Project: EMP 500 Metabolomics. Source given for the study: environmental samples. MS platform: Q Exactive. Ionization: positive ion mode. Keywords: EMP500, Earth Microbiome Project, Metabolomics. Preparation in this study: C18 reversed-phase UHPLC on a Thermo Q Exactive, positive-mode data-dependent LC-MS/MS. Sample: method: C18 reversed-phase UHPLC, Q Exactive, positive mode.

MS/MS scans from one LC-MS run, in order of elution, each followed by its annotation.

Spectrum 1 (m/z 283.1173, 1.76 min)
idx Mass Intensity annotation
1 89.0598 100 C4H9O2+
2 133.0860 38 C6H13O3+
3 191.0703 16 C11H11O3+ (loss of C3H8O3)
4 201.0913 10 C13H13O2+ (loss of CH6O4)
5 217.0856 10 C13H13O3+ (loss of CH6O3)
6 229.0858 13 C14H13O3+ (loss of 3 H2O)
7 239.1485 12
8 247.0965 52 C14H15O4+ (loss of 2 H2O)
9 265.1067 37 C14H17O5+ (loss of H2O)
10 274.0595 10
Ion C14H19O6+, likely [M+H]+ of C14H18O6; structure open.
Structure candidates for C14H18O6 [M+H]+, most likely first: 2-benzyl-4,5,6,7-tetrahydroxyhept-2-enoic acid, O=C(O)C(=CC(O)C(O)C(O)CO)Cc1ccccc1: 9% | 4-oxo-4-[4-(1,2,4-trihydroxybutyl)phenyl]butanoic acid, O=C(O)CCC(=O)c1ccc(C(O)C(O)CCO)cc1: 3% | other: 88%

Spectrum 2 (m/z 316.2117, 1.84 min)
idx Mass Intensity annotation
1 60.0812 13 C3H10N+
2 85.0285 100 C4H5O2+
3 95.0855 10 C7H11+
4 109.1011 4 C8H13+
5 119.0855 5 C9H11+
6 132.0654 4
7 137.0961 14 C9H13O+
8 144.1024 3
9 239.1280 11 C13H19O4+ (loss of C3H11NO)
10 316.2117 57 C16H30NO5+ (precursor)
Fragments are those of a acylcarnitine. Mass fits CAR 9:1;O, C16H29NO5, as [M+H]+.

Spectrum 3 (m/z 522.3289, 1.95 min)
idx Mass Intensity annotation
1 70.0654 100 C4H8N+
2 86.0965 22 C5H12N+
3 126.0547 9 C6H8NO2+
4 183.1493 21 C10H19N2O+
5 211.1441 26 C11H19N2O2+
6 215.1390 38 C10H19N2O3+
7 312.1908 60 C15H26N3O4+
8 327.0656 6
9 409.2451 20 C20H33N4O5+
10 522.3284 7 C26H44N5O6+ (precursor)
Ion C26H44N5O6+, likely [M+H]+ of C26H43N5O6; structure open. Class: Polypeptides.

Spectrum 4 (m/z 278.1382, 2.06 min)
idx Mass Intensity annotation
1 80.9481 15
2 105.0699 75 C8H9+
3 106.0730 4
4 134.0962 4 C9H12N+
5 149.0233 13 C8H5O3+
6 216.1024 12 C13H14NO2+ (loss of C2H6O2)
7 232.8792 4
8 242.1173 15 C15H16NO2+ (loss of 2 H2O)
9 260.1280 10 C15H18NO3+ (loss of H2O)
10 278.1384 100 C15H20NO4+ (precursor)
The ion is C15H20NO4+.

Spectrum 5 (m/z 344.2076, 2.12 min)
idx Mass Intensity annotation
1 60.0813 16 C3H10N+
2 85.0285 100 C4H5O2+
3 89.0598 26 C4H9O2+
4 95.0855 9 C7H11+
5 119.0858 4
6 133.0859 16 C6H13O3+
7 137.0959 22 C9H13O+
8 239.1277 50 C13H19O4+
9 327.2014 8
10 344.2073 82 C17H30NO6+ (precursor)
[M+H]+ of CAR 10:2;O2, C17H29NO6 (rule-based lipid annotation).

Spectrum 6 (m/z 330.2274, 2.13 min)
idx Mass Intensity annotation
1 60.0812 15 C3H10N+
2 67.0546 4
3 81.0702 3
4 85.0285 100 C4H5O2+
5 109.1013 7 C8H13+
6 133.1013 11 C10H13+
7 151.1117 10 C10H15O+
8 253.1438 8 C14H21O4+ (loss of C3H11NO)
9 313.9675 8
10 330.2275 65 C17H32NO5+ (precursor)
CAR 10:1;O, C17H31NO5, [M+H]+; acylcarnitine by its class-specific fragments.

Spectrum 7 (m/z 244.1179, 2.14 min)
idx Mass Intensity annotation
1 69.0339 48 C4H5O+
2 72.0811 100 C4H10N+
3 81.0338 15 C5H5O+
4 118.0864 53 C5H12NO2+
5 127.0390 48 C6H7O3+
6 150.0911 18 C9H12NO+ (loss of C2H6O4)
7 180.1025 23 C10H14NO2+ (loss of CH2O2 + H2O)
8 196.0970 44 C10H14NO3+ (loss of CH4O2)
9 198.1124 78 C10H16NO3+ (loss of CH2O2)
10 244.1178 19 C11H18NO5+ (precursor)
Ion C11H18NO5+, likely [M+H]+ of C11H17NO5; structure open. Class: Carboxylic acids and derivatives.
Structure candidates for C11H17NO5 [M+H]+, most likely first: CC(C)C(NC(=O)CC=CCC(=O)O)C(=O)O (in silico): 7% | CC(=CC(=O)NC(C(=O)O)C(C)C)CC(=O)O (in silico): 5% | CC(C)C(NC(=O)C=CC(=O)CCO)C(=O)O (in silico): 4% | other: 84%

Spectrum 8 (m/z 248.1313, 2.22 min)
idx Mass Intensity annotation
1 57.0340 6 C3H5O+
2 67.0546 7 C5H7+
3 83.0856 5 C6H11+
4 109.1010 10 C8H13+
5 122.0270 57 C3H8NO2S+
6 124.0870 12
7 127.1118 42 C8H15O+
8 159.0839 100 C8H15OS+ (loss of C3H7NO2)
9 162.0425 5
10 167.1069 6 C10H15O2+ (loss of CH7NOS)
Ion C11H22NO3S+, likely [M+H]+ of C11H21NO3S; structure open. Class: Carboxylic acids and derivatives.
Structure candidates for C11H21NO3S [M+H]+, most likely first: CCCCCC(=O)CCSCC(N)C(=O)O (in silico): 10% | other: 90%

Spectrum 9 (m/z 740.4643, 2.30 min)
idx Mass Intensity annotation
1 70.0656 29
2 87.0442 23 C4H7O2+
3 89.0598 100 C4H9O2+
4 133.0858 52 C6H13O3+
5 177.1126 10 C8H17O4+
6 215.1396 6
7 303.7542 6
8 363.2126 6 C28H27+
9 394.4070 6
10 409.2444 8
The ion is C32H70NO17+. Class: Organooxygen compounds.

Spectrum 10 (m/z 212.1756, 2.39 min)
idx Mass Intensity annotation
1 70.0654 3
2 152.1434 42 C10H18N+ (loss of CH4N2O)
3 170.1539 100 C10H20NO+ (loss of CH2N2)
4 171.1574 5
5 212.1758 80 C11H22N3O+ (precursor)
Ion C11H22N3O+, likely [M+H]+ of C11H21N3O; structure open.

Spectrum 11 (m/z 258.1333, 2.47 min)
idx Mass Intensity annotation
1 69.0338 46 C4H5O+
2 81.0336 14 C5H5O+
3 86.0965 100 C5H12N+
4 88.0393 13 C3H6NO2+
5 127.0389 49 C6H7O3+
6 132.1020 44 C6H14NO2+
7 164.1072 23 C10H14NO+ (loss of C2H6O4)
8 194.1180 17 C11H16NO2+ (loss of CH2O2 + H2O)
9 210.1124 40 C11H16NO3+ (loss of CH4O2)
10 212.1284 77 C11H18NO3+ (loss of CH2O2)
Ion C12H20NO5+, likely [M+H]+ of C12H19NO5; structure open. Class: Carboxylic acids and derivatives.

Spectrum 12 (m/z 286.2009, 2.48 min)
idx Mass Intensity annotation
1 60.0812 12 C3H10N+
2 84.9600 7
3 85.0285 100 C4H5O2+
4 125.0963 6 C8H13O+
5 145.1010 5 C11H13+
6 222.9005 19
7 227.1284 5 C12H19O4+ (loss of C3H9N)
8 240.9097 44
9 245.0776 6
10 286.2000 43 C15H28NO4+ (precursor)
Fragments are those of a acylcarnitine. Mass fits CAR 8:1, C15H27NO4, as [M+H]+.
